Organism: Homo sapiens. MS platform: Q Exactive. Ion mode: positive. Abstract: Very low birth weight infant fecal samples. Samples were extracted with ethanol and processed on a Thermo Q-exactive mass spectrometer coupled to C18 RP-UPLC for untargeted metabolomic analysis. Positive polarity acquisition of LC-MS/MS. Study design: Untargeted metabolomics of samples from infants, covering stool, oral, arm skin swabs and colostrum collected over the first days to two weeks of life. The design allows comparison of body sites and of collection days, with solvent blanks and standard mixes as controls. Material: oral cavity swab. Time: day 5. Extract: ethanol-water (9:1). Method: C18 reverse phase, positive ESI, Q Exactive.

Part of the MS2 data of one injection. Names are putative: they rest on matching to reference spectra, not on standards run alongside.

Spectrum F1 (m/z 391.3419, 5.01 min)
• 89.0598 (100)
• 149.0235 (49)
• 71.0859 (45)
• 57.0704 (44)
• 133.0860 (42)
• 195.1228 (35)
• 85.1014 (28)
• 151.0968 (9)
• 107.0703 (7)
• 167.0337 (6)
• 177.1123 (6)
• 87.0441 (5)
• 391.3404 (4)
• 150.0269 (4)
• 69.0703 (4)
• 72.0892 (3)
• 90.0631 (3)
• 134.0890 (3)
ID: C22H47O5+; most likely C22H46O5 as [M+H]+. No structure assigned.
Structure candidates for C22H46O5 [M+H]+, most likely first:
  2-[2-[2-(2-tetradecoxyethoxy)ethoxy]ethoxy]ethanol, CCCCCCCCCCCCCCOCCOCCOCCOCCO, p=46%
  other, p=54%
Fragment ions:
  57.0704 C4H9+
  71.0859 C5H11+
  85.1014 C6H13+
  87.0441 C4H7O2+
  107.0703 C4H11O3+
  151.0968 C6H15O4+
  195.1228 C8H19O5+
  391.3404 C22H47O5+ (precursor)

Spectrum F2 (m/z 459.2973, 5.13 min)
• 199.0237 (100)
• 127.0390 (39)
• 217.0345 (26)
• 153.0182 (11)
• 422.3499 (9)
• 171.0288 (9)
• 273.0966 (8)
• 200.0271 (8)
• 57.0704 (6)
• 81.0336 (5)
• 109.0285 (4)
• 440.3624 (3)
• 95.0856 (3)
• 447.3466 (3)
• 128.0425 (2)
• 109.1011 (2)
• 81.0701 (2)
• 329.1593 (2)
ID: C24H43O8+; most likely C24H42O8 as [M+H]+. No structure assigned.
Structure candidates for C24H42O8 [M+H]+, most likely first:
  tetrabutyl butane-1,2,3,4-tetracarboxylate, CCCCOC(=O)CC(C(=O)OCCCC)C(CC(=O)OCCCC)C(=O)OCCCC, p=37%
  tetrakis(2-methylpropyl) butane-1,2,3,4-tetracarboxylate, CC(C)COC(=O)CC(C(=O)OCC(C)C)C(CC(=O)OCC(C)C)C(=O)OCC(C)C, p=13%
  tetrabutan-2-yl butane-1,2,3,4-tetracarboxylate, CCC(C)OC(=O)CC(C(=O)OC(C)CC)C(CC(=O)OC(C)CC)C(=O)OC(C)CC, p=4%
  tetratert-butyl butane-1,2,3,4-tetracarboxylate, CC(C)(C)OC(=O)CC(C(=O)OC(C)(C)C)C(CC(=O)OC(C)(C)C)C(=O)OC(C)(C)C, p=3%
  other, p=43%
Fragment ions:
  57.0704 C4H9+
  81.0336 C5H5O+
  127.0390 C6H7O3+
  153.0182 C7H5O4+
  171.0288 C7H7O5+
  199.0237 C8H7O6+
  217.0345 C8H9O7+
  273.0966 C12H17O7+

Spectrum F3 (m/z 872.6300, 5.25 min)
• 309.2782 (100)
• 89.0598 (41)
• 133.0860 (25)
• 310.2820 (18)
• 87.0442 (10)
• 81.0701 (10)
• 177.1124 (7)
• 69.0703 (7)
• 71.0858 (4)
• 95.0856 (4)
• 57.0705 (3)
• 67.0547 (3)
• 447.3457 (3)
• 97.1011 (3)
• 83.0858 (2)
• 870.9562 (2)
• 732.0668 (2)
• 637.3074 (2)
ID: C44H90NO15+; most likely C44H86O15 as [M+NH4]+. No structure assigned.
Structure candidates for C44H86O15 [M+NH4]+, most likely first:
  CCCCCCCCC=CCCCCCCCC(=O)OCCOCCOCCOCCOCCOCCOCCOCCOCCOCCOCCOCCOCCO (in silico), p=20%
  other, p=80%
Fragment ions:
  69.0703 C5H9+
  71.0858 C5H11+
  81.0701 C6H9+
  87.0442 C4H7O2+
  89.0598 C4H9O2+
  133.0860 C6H13O3+
  177.1124 C8H17O4+
  309.2782 C20H37O2+

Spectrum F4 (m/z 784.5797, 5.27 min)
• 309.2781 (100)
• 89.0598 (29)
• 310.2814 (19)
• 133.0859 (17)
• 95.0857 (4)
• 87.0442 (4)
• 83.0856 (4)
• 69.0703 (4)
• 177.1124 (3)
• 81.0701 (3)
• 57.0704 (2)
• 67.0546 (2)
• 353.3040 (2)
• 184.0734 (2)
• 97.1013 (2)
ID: C40H82NO13+; most likely C40H78O13 as [M+NH4]+. No structure assigned.
Structure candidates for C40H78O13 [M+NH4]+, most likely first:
  CCCCCCCCC=CCCCCCCCC(=O)OCCOCCOCCOCCOCCOCCOCCOCCOCCOCCOCCO (in silico), p=20%
  other, p=80%
Fragment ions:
  89.0598 C4H9O2+
  95.0857 C7H11+
  133.0859 C6H13O3+
  309.2781 C20H37O2+

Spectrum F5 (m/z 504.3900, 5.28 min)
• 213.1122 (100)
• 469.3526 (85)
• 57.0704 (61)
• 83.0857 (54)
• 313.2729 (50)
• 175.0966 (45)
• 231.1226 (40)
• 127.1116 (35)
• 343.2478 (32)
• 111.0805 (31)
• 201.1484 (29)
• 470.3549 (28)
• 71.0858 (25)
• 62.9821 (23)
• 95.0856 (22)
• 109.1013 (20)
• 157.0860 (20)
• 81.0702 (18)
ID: C27H54NO7+; most likely C27H50O7 as [M+NH4]+. No structure assigned.
Fragment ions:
  57.0704 C4H9+
  71.0858 C5H11+
  81.0702 C6H9+
  83.0857 C6H11+
  95.0856 C7H11+
  109.1013 C8H13+
  111.0805 C7H11O+
  127.1116 C8H15O+
  157.0860 C8H13O3+
  175.0966 C8H15O4+
  201.1484 C11H21O3+
  213.1122 C11H17O4+
  231.1226 C11H19O5+
  313.2729 C19H37O3+
  343.2478 C19H35O5+
  469.3526 C27H49O6+

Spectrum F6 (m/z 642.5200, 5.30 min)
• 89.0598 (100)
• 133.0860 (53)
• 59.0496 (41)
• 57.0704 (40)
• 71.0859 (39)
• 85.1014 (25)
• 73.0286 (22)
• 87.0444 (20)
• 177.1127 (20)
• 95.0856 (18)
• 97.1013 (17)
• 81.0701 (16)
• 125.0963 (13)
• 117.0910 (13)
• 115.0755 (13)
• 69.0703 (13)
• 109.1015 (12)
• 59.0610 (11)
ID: C33H72NO10+; most likely C33H68O10 as [M+NH4]+. No structure assigned.
Structure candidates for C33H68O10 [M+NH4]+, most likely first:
  CCCCCCCCCCCCCCCOCCOCCOCCOCCOCCOCCOCCOCCOCCO, p=30%
  other, p=70%
Fragment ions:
  57.0704 C4H9+
  59.0496 C3H7O+
  69.0703 C5H9+
  71.0859 C5H11+
  73.0286 C3H5O2+
  81.0701 C6H9+
  85.1014 C6H13+
  87.0444 C4H7O2+
  89.0598 C4H9O2+
  95.0856 C7H11+
  97.1013 C7H13+
  109.1015 C8H13+
  115.0755 C6H11O2+
  117.0910 C6H13O2+
  125.0963 C8H13O+
  133.0860 C6H13O3+
  177.1127 C8H17O4+

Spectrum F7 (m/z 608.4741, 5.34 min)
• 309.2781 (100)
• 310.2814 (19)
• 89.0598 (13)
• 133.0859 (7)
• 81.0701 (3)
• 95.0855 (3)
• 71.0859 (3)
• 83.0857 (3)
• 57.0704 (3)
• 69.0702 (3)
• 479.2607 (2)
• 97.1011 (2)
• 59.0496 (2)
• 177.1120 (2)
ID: C32H66NO9+; most likely C32H62O9 as [M+NH4]+. No structure assigned.
Structure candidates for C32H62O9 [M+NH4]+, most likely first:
  CCCCCCCCC=CCCCCCCCC(=O)OCCOCCOCCOCCOCCOCCOCCO (in silico), p=17%
  other, p=83%
Fragment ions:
  309.2781 C20H37O2+

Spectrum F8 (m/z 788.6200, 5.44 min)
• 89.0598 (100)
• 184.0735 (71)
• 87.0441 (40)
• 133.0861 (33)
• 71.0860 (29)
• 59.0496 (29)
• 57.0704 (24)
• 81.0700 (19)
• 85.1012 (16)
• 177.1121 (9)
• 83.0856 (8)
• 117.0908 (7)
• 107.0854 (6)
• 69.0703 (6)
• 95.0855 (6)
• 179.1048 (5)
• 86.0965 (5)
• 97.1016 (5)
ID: phosphatidylcholine; PC 36:1; C44H86NO8P; [M+H]+.
Fragment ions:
  57.0704 C4H9+
  59.0496 C3H7O+
  69.0703 C5H9+
  71.0860 C5H11+
  81.0700 C6H9+
  83.0856 C6H11+
  85.1012 C6H13+
  86.0965 C5H12N+
  87.0441 C4H7O2+
  95.0855 C7H11+
  97.1016 C7H13+
  107.0854 C8H11+
  117.0908 C6H13O2+
  184.0735 C5H15NO4P+

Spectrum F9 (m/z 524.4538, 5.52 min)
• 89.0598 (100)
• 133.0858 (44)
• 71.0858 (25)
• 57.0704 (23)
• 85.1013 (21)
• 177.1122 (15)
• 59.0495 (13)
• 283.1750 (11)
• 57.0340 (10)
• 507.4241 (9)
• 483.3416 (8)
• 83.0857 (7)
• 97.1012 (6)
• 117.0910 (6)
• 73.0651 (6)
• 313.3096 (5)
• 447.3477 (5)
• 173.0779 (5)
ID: C28H62NO7+; most likely C28H58O7 as [M+NH4]+. No structure assigned.
Structure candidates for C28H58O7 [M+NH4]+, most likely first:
  CCCCCCCCCCCCCCCCOCCOCCOCCOCCOCCOCCO, p=49%
  other, p=51%
Fragment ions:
  57.0340 C3H5O+
  57.0704 C4H9+
  59.0495 C3H7O+
  71.0858 C5H11+
  73.0651 C4H9O+
  83.0857 C6H11+
  85.1013 C6H13+
  97.1012 C7H13+
  117.0910 C6H13O2+
  283.1750 C12H27O7+
  507.4241 C28H59O7+

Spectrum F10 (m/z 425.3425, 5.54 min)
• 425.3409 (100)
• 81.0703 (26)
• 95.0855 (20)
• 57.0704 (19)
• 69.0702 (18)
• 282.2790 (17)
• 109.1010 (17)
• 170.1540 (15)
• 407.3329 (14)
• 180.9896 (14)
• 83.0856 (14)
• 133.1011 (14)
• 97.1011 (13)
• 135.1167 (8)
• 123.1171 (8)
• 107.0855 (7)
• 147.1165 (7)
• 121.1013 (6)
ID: Best ion formula, uncertain: C29H45O2+.
Fragment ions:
  57.0704 C4H9+
  69.0702 C5H9+
  81.0703 C6H9+
  83.0856 C6H11+
  95.0855 C7H11+
  97.1011 C7H13+
  107.0855 C8H11+
  109.1010 C8H13+
  121.1013 C9H13+
  123.1171 C9H15+
  133.1011 C10H13+
  135.1167 C10H15+
  147.1165 C11H15+
  407.3329 C29H43O+
  425.3409 C29H45O2+ (precursor)

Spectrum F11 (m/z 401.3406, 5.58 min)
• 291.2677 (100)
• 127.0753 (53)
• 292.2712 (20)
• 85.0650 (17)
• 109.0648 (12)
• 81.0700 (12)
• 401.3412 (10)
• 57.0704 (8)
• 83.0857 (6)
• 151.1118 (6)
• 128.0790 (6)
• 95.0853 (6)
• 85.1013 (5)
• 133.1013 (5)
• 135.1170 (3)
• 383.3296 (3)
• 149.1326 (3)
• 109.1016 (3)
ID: Best ion formula, uncertain: C27H45O2+.
Fragment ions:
  57.0704 C4H9+
  81.0700 C6H9+
  83.0857 C6H11+
  85.0650 C5H9O+
  85.1013 C6H13+
  95.0853 C7H11+
  109.0648 C7H9O+
  127.0753 C7H11O2+
  133.1013 C10H13+
  151.1118 C10H15O+
  291.2677 C20H35O+
  401.3412 C27H45O2+ (precursor)

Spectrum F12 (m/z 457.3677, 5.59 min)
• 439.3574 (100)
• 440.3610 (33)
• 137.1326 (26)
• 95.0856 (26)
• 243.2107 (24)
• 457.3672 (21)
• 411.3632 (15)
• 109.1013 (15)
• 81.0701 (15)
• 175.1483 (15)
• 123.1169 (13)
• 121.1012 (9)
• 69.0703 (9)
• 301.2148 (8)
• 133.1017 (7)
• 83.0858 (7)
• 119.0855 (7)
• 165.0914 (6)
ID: C30H49O3+; most likely C30H48O3 as [M+H]+. No structure assigned.
Fragment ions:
  69.0703 C5H9+
  81.0701 C6H9+
  83.0858 C6H11+
  95.0856 C7H11+
  109.1013 C8H13+
  119.0855 C9H11+
  121.1012 C9H13+
  123.1169 C9H15+
  133.1017 C10H13+
  137.1326 C10H17+
  165.0914 C10H13O2+
  175.1483 C13H19+
  243.2107 C18H27+
  301.2148 C20H29O2+
  411.3632 C29H47O+
  439.3574 C30H47O2+
  457.3672 C30H49O3+ (precursor)

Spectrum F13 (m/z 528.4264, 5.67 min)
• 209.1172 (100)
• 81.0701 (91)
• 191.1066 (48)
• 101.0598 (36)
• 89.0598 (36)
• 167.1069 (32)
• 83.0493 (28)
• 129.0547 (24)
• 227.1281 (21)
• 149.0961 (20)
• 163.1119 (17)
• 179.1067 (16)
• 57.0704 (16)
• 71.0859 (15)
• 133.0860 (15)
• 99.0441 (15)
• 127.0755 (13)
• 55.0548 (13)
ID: C30H58NO6+; most likely C30H54O6 as [M+NH4]+. No structure assigned.
Fragment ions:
  55.0548 C4H7+
  57.0704 C4H9+
  71.0859 C5H11+
  81.0701 C6H9+
  83.0493 C5H7O+
  99.0441 C5H7O2+
  101.0598 C5H9O2+
  127.0755 C7H11O2+
  129.0547 C6H9O3+
  149.0961 C10H13O+
  163.1119 C11H15O+
  167.1069 C10H15O2+
  179.1067 C11H15O2+
  191.1066 C12H15O2+
  209.1172 C12H17O3+
  227.1281 C12H19O4+

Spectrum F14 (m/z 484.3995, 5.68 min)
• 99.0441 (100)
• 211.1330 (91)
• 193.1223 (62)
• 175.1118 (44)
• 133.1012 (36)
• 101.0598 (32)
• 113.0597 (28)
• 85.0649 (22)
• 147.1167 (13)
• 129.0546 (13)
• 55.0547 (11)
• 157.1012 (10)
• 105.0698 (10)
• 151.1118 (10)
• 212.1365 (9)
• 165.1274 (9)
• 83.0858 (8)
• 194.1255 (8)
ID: C28H54NO5+; most likely C28H50O5 as [M+NH4]+. No structure assigned.
Fragment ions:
  55.0547 C4H7+
  83.0858 C6H11+
  85.0649 C5H9O+
  99.0441 C5H7O2+
  101.0598 C5H9O2+
  105.0698 C8H9+
  113.0597 C6H9O2+
  129.0546 C6H9O3+
  133.1012 C10H13+
  147.1167 C11H15+
  151.1118 C10H15O+
  157.1012 C12H13+
  165.1274 C11H17O+
  175.1118 C12H15O+
  193.1223 C12H17O2+
  211.1330 C12H19O3+

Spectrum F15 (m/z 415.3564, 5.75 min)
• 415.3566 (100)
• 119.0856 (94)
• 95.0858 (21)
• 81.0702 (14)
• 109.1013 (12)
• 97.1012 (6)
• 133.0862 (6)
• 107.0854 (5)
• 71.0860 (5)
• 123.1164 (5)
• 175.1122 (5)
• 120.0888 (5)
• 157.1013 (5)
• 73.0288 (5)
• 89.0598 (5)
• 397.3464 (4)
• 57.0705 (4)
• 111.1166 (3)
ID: The ion is C28H47O2+. Class: Steroids and steroid derivatives.
Fragment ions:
  57.0705 C4H9+
  71.0860 C5H11+
  73.0288 C3H5O2+
  81.0702 C6H9+
  95.0858 C7H11+
  97.1012 C7H13+
  107.0854 C8H11+
  109.1013 C8H13+
  119.0856 C9H11+
  123.1164 C9H15+
  157.1013 C12H13+
  175.1122 C12H15O+
  397.3464 C28H45O+
  415.3566 C28H47O2+ (precursor)

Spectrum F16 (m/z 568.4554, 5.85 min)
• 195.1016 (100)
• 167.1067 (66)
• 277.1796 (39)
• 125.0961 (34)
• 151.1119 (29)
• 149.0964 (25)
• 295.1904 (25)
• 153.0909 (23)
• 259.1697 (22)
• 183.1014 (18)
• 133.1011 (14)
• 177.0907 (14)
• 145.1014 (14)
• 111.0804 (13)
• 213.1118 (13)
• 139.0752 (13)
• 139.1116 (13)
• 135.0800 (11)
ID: C33H62NO6+; most likely C33H58O6 as [M+NH4]+. No structure assigned.
Fragment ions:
  111.0804 C7H11O+
  125.0961 C8H13O+
  133.1011 C10H13+
  135.0800 C9H11O+
  139.0752 C8H11O2+
  139.1116 C9H15O+
  145.1014 C11H13+
  149.0964 C10H13O+
  151.1119 C10H15O+
  153.0909 C9H13O2+
  167.1067 C10H15O2+
  177.0907 C11H13O2+
  183.1014 C10H15O3+
  195.1016 C11H15O3+
  213.1118 C11H17O4+
  259.1697 C17H23O2+
  277.1796 C17H25O3+
  295.1904 C17H27O4+

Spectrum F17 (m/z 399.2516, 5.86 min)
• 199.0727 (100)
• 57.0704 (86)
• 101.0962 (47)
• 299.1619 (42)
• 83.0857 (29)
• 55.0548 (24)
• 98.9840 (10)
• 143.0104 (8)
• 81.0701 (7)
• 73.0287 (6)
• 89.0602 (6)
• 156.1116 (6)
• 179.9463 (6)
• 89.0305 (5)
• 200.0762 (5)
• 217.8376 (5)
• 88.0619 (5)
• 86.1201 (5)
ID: C18H39O7P, seen as [M+H]+; assigned to Tri(butoxyethyl)phosphate, CCCCOCCOP(=O)(OCCOCCCC)OCCOCCCC.
Structure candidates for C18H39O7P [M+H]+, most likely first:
  Tri(butoxyethyl)phosphate, CCCCOCCOP(=O)(OCCOCCCC)OCCOCCCC, p=96%
  other, p=4%
Fragment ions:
  55.0548 C4H7+
  57.0704 C4H9+
  73.0287 C3H5O2+
  81.0701 C6H9+
  83.0857 C6H11+
  89.0602 C4H9O2+
  98.9840 H4O4P+
  101.0962 C6H13O+
  143.0104 C2H8O5P+
  199.0727 C6H16O5P+
  299.1619 C12H28O6P+

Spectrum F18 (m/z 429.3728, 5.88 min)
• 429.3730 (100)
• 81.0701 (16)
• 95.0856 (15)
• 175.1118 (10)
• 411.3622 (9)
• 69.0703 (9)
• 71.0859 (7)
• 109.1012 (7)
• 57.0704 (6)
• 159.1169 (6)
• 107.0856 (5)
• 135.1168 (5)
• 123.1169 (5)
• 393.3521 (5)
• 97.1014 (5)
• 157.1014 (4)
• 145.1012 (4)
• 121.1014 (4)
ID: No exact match. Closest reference: cholestan-6-oxo-3,5-diol (LMST01010126), CC(C)CCCC(C)C1CCC2C3CC(=O)C4(O)CC(O)CCC4(C)C3CCC12C ([M+H-H2O]+ 401.3414), shifted by +28.0313 (+C2H4). 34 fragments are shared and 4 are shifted. Ion formula C29H49O2+. The formula is firmer than the structure.
Fragment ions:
  57.0704 C4H9+
  69.0703 C5H9+
  71.0859 C5H11+
  81.0701 C6H9+
  95.0856 C7H11+
  97.1014 C7H13+
  107.0856 C8H11+
  109.1012 C8H13+
  121.1014 C9H13+
  123.1169 C9H15+
  135.1168 C10H15+
  145.1012 C11H13+
  157.1014 C12H13+
  159.1169 C12H15+
  175.1118 C12H15O+
  393.3521 C29H45+
  411.3622 C29H47O+
  429.3730 C29H49O2+ (precursor)

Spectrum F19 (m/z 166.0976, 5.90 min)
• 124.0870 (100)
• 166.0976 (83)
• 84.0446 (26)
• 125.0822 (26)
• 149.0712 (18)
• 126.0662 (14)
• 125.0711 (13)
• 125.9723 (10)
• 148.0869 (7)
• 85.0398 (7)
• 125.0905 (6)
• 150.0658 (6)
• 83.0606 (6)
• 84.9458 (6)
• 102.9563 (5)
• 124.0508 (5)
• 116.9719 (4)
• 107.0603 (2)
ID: The ion is C8H12N3O+.
Fragment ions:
  83.0606 C4H7N2+
  84.0446 C4H6NO+
  85.0398 C3H5N2O+
  124.0508 C5H6N3O+
  124.0870 C6H10N3+
  125.0711 C6H9N2O+
  126.0662 C5H8N3O+
  148.0869 C8H10N3+
  149.0712 C8H9N2O+
  150.0658 C7H8N3O+
  166.0976 C8H12N3O+ (precursor)

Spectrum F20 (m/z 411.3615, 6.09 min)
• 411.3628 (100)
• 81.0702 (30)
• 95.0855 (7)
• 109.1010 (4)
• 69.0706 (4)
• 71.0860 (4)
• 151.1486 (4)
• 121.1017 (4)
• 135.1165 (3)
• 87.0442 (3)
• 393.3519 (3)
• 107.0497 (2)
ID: The ion is C29H47O+. Class: Steroids and steroid derivatives.
Fragment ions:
  69.0706 C5H9+
  71.0860 C5H11+
  81.0702 C6H9+
  95.0855 C7H11+
  107.0497 C7H7O+
  109.1010 C8H13+
  121.1017 C9H13+
  135.1165 C10H15+
  151.1486 C11H19+
  393.3519 C29H45+
  411.3628 C29H47O+ (precursor)

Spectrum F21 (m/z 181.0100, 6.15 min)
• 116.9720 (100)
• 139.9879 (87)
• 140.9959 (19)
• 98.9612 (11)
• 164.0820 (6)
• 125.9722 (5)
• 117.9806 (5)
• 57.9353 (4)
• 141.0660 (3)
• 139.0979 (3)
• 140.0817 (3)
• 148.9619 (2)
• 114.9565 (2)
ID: Not annotated.

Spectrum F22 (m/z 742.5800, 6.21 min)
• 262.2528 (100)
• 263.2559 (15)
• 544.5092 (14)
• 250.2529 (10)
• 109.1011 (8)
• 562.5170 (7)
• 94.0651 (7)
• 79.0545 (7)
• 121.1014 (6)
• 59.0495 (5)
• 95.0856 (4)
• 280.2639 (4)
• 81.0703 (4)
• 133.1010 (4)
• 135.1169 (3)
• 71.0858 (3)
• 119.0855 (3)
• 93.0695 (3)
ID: [M+H]+ of HexCer 36:2;O3, C42H79NO9.
Fragment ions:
  59.0495 C3H7O+
  79.0545 C6H7+
  94.0651 C6H8N+
  95.0856 C7H11+
  109.1011 C8H13+
  121.1014 C9H13+
  250.2529 C17H32N+
  262.2528 C18H32N+
  544.5092 C36H66NO2+
  562.5170 C36H68NO3+

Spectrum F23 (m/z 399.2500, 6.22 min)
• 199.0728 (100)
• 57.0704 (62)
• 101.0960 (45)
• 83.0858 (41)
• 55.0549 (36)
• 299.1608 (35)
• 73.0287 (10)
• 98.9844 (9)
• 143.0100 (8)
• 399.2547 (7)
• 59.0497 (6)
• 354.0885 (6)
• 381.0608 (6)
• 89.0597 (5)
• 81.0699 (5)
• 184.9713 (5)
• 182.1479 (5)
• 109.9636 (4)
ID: C18H39O7P, seen as [M+H]+; assigned to Tri(butoxyethyl)phosphate, CCCCOCCOP(=O)(OCCOCCCC)OCCOCCCC.
Structure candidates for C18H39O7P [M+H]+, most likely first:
  Tri(butoxyethyl)phosphate, CCCCOCCOP(=O)(OCCOCCCC)OCCOCCCC, p=96%
  other, p=4%
Fragment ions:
  55.0549 C4H7+
  57.0704 C4H9+
  59.0497 C3H7O+
  73.0287 C3H5O2+
  81.0699 C6H9+
  83.0858 C6H11+
  89.0597 C4H9O2+
  98.9844 H4O4P+
  101.0960 C6H13O+
  143.0100 C2H8O5P+
  199.0728 C6H16O5P+
  299.1608 C12H28O6P+
  399.2547 C18H40O7P+ (precursor)

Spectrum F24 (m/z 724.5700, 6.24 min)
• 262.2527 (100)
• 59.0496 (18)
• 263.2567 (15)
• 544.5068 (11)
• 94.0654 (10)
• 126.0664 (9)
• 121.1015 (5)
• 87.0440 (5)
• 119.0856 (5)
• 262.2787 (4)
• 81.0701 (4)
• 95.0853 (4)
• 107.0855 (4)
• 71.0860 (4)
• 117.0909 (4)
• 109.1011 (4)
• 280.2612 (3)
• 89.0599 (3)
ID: [M+H]+ of C42H77NO8. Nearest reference: HexCer 18:2;O2/18:1; the fit is partial. Double-bond positions are not determined.
Fragment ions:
  94.0654 C6H8N+
  95.0853 C7H11+
  107.0855 C8H11+
  109.1011 C8H13+
  119.0856 C9H11+
  121.1015 C9H13+
  262.2527 C18H32N+
  544.5068 C36H66NO2+

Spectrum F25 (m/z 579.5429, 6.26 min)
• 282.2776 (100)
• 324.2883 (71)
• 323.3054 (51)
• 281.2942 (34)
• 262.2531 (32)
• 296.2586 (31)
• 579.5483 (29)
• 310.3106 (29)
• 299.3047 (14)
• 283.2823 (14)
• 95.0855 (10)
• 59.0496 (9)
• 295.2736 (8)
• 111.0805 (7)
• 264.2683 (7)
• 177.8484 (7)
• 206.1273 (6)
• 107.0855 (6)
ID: C36H71N2O3+; most likely C36H70N2O3 as [M+H]+. No structure assigned.
Structure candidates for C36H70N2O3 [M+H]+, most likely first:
  CCCCCCCCCCCCCCCC(=O)NCCN(C(C)=O)C(=O)CCCCCCCCCCCCCCC (in silico), p=22%
  other, p=78%
Fragment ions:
  59.0496 C3H7O+
  95.0855 C7H11+
  107.0855 C8H11+
  111.0805 C7H11O+
  262.2531 C18H32N+
  264.2683 C18H34N+
  281.2942 C18H37N2+
  282.2776 C18H36NO+
  295.2736 C18H35N2O+
  296.2586 C18H34NO2+
  299.3047 C18H39N2O+
  310.3106 C20H40NO+
  323.3054 C20H39N2O+
  324.2883 C20H38NO2+
  579.5483 C36H71N2O3+ (precursor)

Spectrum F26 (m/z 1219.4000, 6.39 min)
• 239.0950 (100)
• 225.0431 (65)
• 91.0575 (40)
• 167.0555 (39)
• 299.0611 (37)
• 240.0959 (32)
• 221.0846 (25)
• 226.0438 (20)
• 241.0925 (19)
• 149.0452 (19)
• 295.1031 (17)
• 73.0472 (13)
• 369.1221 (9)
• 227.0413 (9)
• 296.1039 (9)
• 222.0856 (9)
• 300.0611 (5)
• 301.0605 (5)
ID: No annotation.

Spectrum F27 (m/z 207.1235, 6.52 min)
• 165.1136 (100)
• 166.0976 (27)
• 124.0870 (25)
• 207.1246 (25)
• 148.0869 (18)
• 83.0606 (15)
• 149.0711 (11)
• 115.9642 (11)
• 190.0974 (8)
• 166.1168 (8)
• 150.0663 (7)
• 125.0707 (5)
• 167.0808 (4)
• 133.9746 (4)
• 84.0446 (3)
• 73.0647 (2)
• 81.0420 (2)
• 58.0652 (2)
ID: C10H15N4O+; most likely C10H14N4O as [M+H]+. No structure assigned.
Fragment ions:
  83.0606 C4H7N2+
  124.0870 C6H10N3+
  125.0707 C6H9N2O+
  148.0869 C8H10N3+
  149.0711 C8H9N2O+
  150.0663 C7H8N3O+
  165.1136 C8H13N4+
  166.0976 C8H12N3O+
  190.0974 C10H12N3O+
  207.1246 C10H15N4O+ (precursor)

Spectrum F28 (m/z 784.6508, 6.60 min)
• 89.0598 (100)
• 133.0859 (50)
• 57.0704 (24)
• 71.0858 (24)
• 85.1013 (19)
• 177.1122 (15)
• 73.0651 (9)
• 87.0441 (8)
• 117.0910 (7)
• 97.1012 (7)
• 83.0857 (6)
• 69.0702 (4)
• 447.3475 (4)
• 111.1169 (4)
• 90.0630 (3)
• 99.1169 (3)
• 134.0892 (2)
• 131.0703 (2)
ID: C42H90NO11+; most likely C42H86O11 as [M+NH4]+. No structure assigned.
Structure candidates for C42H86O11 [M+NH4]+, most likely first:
  CCCCCCCCCCCCCCCCCCCCCCOCCOCCOCCOCCOCCOCCOCCOCCOCCOCCO, p=43%
  CCCCCCCCCCCCCCCCCCCCOCC(C)OCC(C)OCCOCCOCCOCCOCCOCCOCCOCCO (in silico), p=3%
  other, p=54%
Fragment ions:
  57.0704 C4H9+
  69.0702 C5H9+
  71.0858 C5H11+
  73.0651 C4H9O+
  83.0857 C6H11+
  85.1013 C6H13+
  87.0441 C4H7O2+
  97.1012 C7H13+
  117.0910 C6H13O2+

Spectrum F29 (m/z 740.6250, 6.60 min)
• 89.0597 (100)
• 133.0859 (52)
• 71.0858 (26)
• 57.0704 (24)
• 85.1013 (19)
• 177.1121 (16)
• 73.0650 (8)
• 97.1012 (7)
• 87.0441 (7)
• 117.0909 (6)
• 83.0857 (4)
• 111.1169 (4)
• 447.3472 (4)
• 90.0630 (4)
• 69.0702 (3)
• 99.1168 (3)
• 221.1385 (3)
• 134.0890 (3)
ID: C40H86NO10+; most likely C40H82O10 as [M+NH4]+. No structure assigned.
Structure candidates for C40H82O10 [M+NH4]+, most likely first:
  CCCCCCCCCCCCCCCCCCCCCCOCCOCCOCCOCCOCCOCCOCCOCCOCCO (in silico), p=16%
  other, p=84%
Fragment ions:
  57.0704 C4H9+
  71.0858 C5H11+
  73.0650 C4H9O+
  83.0857 C6H11+
  85.1013 C6H13+
  87.0441 C4H7O2+
  97.1012 C7H13+
  111.1169 C8H15+
  117.0909 C6H13O2+
